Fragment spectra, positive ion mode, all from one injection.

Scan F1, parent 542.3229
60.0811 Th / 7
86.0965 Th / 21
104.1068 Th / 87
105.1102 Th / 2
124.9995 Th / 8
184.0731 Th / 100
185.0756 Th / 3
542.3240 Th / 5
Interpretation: Fragment formulas: 184.0731 C5H15NO4P+, 104.1068 C5H14NO+, 86.0965 C5H12N+. lysophosphatidylcholine; LPC 20:5; C28H48NO7P; [M+H]+. It comes off at 5.7 min.

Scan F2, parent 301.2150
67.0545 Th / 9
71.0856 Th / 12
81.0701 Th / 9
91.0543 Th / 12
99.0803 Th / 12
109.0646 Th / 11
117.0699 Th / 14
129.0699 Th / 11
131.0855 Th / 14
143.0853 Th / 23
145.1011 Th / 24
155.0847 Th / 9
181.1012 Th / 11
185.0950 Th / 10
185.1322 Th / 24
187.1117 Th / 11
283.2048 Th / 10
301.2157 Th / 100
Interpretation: Fragment formulas: 185.1322 C14H17+, 145.1011 C11H13+, 143.0853 C11H11+, 131.0855 C10H11+, 117.0699 C9H9+, 71.0856 C5H11+. Composition C20H29O2+; not identified further. Estimated probability 0.99. It comes off at 5.7 min.

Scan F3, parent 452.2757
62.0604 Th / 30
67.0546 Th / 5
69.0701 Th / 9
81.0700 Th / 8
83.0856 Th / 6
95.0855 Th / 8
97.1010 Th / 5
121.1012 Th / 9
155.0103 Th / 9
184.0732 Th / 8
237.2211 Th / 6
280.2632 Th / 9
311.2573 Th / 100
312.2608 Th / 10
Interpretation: Assigned ions: 311.2573 C19H35O3+, 280.2632 C18H34NO+, 155.0103 C3H8O5P+, 121.1012 C9H13+, 69.0701 C5H9+, 62.0604 C2H8NO+. Composition C21H43NO7P+; not identified further. Estimated probability 1.00. It comes off at 5.8 min.

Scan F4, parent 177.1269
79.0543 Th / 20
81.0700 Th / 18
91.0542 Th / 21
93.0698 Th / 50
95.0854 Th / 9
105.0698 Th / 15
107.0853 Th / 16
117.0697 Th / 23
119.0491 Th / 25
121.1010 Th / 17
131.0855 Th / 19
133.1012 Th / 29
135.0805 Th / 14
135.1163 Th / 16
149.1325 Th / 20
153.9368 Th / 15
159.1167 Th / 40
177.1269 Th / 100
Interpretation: Composition C12H17O+; not identified further. Estimated probability 1.00. It comes off at 5.8 min.

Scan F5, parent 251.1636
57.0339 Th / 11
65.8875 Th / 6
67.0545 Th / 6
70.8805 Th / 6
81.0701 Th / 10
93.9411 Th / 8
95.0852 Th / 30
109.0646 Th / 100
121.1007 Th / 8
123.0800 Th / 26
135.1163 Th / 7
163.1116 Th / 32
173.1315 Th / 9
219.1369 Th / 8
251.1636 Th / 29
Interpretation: Fragment formulas: 163.1116 C11H15O+, 123.0800 C8H11O+, 109.0646 C7H9O+, 95.0852 C7H11+. Composition C15H23O3+; not identified further. Estimated probability 0.99. It comes off at 5.8 min.

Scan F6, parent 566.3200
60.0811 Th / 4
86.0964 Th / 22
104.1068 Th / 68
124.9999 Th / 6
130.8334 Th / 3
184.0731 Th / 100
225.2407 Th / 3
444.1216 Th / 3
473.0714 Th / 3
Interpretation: Composition C28H50NNaO7P+; not identified further. Class: Glycerophospholipids. Estimated probability 0.98. It comes off at 5.8 min.

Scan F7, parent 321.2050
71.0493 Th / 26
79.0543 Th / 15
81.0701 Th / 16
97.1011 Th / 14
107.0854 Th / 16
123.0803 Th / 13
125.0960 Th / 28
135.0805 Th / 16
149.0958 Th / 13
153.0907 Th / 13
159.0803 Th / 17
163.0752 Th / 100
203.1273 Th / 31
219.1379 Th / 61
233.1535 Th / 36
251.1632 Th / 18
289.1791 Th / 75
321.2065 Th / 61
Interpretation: Composition C19H29O4+; not identified further. Estimated probability 1.00. It comes off at 5.8 min.

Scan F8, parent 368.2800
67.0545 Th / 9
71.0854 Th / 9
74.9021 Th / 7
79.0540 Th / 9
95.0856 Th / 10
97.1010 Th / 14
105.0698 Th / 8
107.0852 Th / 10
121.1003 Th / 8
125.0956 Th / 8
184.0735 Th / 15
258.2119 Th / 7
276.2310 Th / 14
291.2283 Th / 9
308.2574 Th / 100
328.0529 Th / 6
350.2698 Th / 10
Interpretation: Composition C21H38NO4+; not identified further. Estimated probability 1.00. It comes off at 5.8 min.

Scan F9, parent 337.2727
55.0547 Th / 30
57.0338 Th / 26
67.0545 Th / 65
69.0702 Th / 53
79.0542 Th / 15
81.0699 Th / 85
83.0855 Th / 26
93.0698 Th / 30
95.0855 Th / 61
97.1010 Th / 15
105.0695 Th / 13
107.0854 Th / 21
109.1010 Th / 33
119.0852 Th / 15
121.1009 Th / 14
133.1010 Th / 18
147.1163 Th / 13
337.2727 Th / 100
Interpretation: Composition C21H37O3+; not identified further. Estimated probability 1.00. It comes off at 5.9 min.

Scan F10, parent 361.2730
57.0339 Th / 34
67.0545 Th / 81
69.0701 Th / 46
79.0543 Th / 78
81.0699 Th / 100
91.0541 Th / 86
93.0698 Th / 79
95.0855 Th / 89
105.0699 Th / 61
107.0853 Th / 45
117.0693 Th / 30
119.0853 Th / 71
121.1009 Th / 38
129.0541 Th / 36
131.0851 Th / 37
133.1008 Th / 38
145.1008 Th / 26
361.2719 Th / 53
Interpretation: Peaks explained: 95.0855 C7H11+, 91.0541 C7H7+, 81.0699 C6H9+, 67.0545 C5H7+. Composition C23H37O3+; not identified further. Estimated probability 1.00. It comes off at 5.9 min.

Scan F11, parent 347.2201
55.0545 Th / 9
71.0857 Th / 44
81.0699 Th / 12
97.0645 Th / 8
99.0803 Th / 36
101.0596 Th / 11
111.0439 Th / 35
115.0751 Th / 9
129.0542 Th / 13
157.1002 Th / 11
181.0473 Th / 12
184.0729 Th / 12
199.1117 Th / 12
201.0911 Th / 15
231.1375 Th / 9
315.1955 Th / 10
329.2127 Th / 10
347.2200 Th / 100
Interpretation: Assigned ions: 201.0911 C13H13O2+, 199.1117 C14H15O+, 129.0542 C6H9O3+, 111.0439 C6H7O2+, 99.0803 C6H11O+, 71.0857 C5H11+. Composition C21H31O4+; not identified further. Estimated probability 0.96. It comes off at 5.9 min.
Chance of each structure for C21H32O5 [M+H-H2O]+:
CCCCCC(=O)C=CC1C(O)CC(=O)C1CC=CCCCC(=O)OC 0.17
none of these 0.83

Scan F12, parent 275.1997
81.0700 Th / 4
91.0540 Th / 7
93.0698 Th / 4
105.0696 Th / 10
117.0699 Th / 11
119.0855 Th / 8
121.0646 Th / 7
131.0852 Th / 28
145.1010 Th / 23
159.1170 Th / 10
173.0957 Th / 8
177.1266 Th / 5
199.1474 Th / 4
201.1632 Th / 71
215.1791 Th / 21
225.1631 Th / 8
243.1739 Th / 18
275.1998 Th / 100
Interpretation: Fragments: 243.1739 C17H23O+, 215.1791 C16H23+, 201.1632 C15H21+, 145.1010 C11H13+, 131.0852 C10H11+, 117.0699 C9H9+. Composition C18H27O2+; not identified further. Estimated probability 0.99. It comes off at 5.9 min.

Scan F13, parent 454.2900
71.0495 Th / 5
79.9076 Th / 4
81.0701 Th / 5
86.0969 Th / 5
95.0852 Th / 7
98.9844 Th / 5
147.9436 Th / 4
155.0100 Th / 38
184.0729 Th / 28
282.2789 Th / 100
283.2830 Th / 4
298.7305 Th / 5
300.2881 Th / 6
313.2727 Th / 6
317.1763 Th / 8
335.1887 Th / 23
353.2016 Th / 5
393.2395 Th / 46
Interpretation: Fragments: 393.2395 C19H38O6P+, 282.2789 C18H36NO+, 184.0729 C5H15NO4P+, 155.0100 C3H8O5P+. Composition C21H45NO7P+; not identified further. Class: Glycerophospholipids. Estimated probability 0.95. It comes off at 5.9 min.

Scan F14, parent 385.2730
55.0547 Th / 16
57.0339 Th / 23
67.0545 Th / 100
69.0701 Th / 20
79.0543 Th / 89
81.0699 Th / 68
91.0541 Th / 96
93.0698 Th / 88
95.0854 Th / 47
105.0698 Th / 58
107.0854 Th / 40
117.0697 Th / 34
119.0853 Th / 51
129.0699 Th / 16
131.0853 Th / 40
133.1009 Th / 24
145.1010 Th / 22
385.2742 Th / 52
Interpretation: Fragments: 91.0541 C7H7+, 79.0543 C6H7+, 67.0545 C5H7+. Composition C25H37O3+; not identified further. Estimated probability 0.99. It comes off at 5.9 min.

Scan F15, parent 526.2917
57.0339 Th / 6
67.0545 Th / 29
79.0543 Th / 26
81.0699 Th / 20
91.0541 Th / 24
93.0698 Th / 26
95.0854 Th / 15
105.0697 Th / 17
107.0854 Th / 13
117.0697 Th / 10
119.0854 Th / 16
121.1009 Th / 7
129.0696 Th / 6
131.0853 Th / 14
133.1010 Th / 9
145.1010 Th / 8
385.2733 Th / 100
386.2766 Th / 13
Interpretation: [M+H]+ of LPE 22:6, C27H44NO7P (rule-based lipid annotation). It comes off at 5.9 min.

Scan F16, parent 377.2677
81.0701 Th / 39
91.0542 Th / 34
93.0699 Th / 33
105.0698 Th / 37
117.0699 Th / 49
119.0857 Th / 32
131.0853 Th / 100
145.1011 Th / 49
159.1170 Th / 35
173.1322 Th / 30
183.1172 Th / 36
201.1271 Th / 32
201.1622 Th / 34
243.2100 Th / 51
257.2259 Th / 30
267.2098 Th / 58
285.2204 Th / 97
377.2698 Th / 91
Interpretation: Peaks explained: 285.2204 C20H29O+, 131.0853 C10H11+. Composition C23H37O4+; not identified further. Estimated probability 0.99. It comes off at 5.9 min.

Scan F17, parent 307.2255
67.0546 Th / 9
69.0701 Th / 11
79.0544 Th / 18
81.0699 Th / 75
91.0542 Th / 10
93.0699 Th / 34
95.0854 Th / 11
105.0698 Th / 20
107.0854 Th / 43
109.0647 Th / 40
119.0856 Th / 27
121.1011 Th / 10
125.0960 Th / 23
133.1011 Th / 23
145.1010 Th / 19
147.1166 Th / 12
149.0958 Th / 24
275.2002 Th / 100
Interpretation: Fragments: 275.2002 C18H27O2+, 109.0647 C7H9O+, 107.0854 C8H11+, 81.0699 C6H9+. Composition C19H31O3+; not identified further. Estimated probability 1.00. It comes off at 5.9 min.

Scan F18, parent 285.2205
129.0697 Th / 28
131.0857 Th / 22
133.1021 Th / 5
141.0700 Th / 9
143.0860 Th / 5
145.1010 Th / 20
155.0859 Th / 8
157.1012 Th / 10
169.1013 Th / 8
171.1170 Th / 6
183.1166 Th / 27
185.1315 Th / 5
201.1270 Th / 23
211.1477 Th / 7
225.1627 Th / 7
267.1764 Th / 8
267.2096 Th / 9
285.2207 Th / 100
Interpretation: Composition C20H29O+; not identified further. Estimated probability 0.99. It comes off at 6.0 min.

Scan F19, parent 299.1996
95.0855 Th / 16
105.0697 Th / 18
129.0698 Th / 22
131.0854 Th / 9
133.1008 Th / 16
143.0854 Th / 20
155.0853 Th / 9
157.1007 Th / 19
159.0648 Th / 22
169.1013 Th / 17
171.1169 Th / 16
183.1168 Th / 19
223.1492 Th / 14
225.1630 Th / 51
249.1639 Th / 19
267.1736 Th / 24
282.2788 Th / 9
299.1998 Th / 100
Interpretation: Composition C20H27O2+; not identified further. Estimated probability 0.99. It comes off at 6.1 min.

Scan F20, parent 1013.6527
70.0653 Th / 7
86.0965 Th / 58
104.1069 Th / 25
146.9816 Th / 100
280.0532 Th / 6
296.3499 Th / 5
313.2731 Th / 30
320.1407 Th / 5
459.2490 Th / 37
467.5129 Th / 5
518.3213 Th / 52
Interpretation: Composition C48H100N2NaO14P2+; not identified further. Class: Glycerophospholipids. Estimated probability 0.99. It comes off at 6.1 min.

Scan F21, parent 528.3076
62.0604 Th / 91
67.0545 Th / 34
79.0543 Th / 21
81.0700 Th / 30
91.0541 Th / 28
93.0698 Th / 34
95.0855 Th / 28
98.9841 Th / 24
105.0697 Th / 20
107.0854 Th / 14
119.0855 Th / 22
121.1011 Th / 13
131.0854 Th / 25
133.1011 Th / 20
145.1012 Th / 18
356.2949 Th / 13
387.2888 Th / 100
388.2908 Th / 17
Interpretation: Fragments are those of a lysophosphatidylethanolamine. Mass fits LPE 22:5, C27H46NO7P, as [M+H]+. The chain is known only by its carbons and double bonds. It comes off at 6.1 min.

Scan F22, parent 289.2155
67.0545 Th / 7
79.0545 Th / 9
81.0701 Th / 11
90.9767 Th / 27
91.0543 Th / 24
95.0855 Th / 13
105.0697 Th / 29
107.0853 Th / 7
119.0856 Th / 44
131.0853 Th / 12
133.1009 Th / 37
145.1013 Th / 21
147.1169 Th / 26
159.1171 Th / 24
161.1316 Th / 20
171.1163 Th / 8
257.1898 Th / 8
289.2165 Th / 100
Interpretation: Peaks explained: 133.1009 C10H13+, 119.0856 C9H11+, 105.0697 C8H9+. Composition C19H29O2+; not identified further. Estimated probability 1.00. It comes off at 6.2 min.

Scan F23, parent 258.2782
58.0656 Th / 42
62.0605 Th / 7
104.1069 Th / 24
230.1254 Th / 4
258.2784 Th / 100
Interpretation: Composition C16H36NO+; not identified further. Estimated probability 0.98. It comes off at 6.2 min.

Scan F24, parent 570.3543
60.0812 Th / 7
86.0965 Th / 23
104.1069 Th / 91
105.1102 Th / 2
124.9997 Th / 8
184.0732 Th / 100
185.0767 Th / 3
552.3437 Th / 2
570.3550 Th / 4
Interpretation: lysophosphatidylcholine; LPC 22:5; C30H52NO7P; [M+H]+. It comes off at 6.2 min.

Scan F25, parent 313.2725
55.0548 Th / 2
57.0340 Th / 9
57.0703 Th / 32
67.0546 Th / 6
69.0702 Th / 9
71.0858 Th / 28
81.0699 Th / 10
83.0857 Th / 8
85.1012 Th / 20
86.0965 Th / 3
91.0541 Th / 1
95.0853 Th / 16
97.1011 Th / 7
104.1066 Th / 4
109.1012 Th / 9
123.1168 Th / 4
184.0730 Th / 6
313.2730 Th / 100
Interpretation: Composition C19H37O3+; not identified further. Class: Glycerolipids. Estimated probability 1.00. It comes off at 6.2 min.

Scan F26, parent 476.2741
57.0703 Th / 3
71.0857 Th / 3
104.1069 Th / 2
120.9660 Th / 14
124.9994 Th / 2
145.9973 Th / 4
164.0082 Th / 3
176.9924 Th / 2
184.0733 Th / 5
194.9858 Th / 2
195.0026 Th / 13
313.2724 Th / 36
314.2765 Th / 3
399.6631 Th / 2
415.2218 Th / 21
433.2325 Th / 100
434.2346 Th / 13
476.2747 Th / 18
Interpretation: Assigned ions: 433.2325 C19H39NaO7P+, 415.2218 C19H37NaO6P+, 313.2724 C19H37O3+, 195.0026 C3H9NaO6P+. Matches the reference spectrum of LPE 16:0: C21H44NO7P, ion [M+Na]+. The spectrum gives chain length, not branching or attachment site. (lysophosphatidylethanolamine). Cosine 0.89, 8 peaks. It comes off at 6.2 min.

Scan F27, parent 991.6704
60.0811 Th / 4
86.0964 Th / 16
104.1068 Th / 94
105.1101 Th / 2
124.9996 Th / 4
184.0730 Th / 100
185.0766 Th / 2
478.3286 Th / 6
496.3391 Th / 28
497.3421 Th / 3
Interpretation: Composition C48H101N2O14P2+; not identified further. Class: Glycerophospholipids. Estimated probability 0.98. It comes off at 6.2 min.

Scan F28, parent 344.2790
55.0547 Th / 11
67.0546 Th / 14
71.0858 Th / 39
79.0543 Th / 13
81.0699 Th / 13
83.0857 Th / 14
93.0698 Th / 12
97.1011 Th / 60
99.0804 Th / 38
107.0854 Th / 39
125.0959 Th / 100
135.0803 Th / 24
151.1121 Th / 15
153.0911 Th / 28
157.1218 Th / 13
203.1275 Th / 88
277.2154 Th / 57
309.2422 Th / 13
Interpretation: Fragments: 203.1275 C10H19O4+, 125.0959 C8H13O+, 97.1011 C7H13+. Composition C19H38NO4+; not identified further. Class: Fatty Acyls. Estimated probability 0.97. It comes off at 6.2 min.

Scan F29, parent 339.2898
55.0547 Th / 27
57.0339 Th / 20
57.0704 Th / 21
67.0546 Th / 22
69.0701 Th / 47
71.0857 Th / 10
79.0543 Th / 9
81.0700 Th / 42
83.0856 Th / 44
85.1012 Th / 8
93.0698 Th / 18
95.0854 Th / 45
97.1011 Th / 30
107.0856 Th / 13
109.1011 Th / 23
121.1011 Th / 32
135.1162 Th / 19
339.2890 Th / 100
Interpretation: Ion C21H39O3+, likely [M+H-H2O]+ of C21H40O4; structure open. Class: Glycerolipids. Estimated probability 0.98. It comes off at 6.2 min.

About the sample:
Sample origin: Mus musculus
MS platform: Q Exactive
Preparation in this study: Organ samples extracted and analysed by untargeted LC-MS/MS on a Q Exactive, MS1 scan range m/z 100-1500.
Sex: female
Material: heart
Study: ABX 3D Mouse Plates 22-28
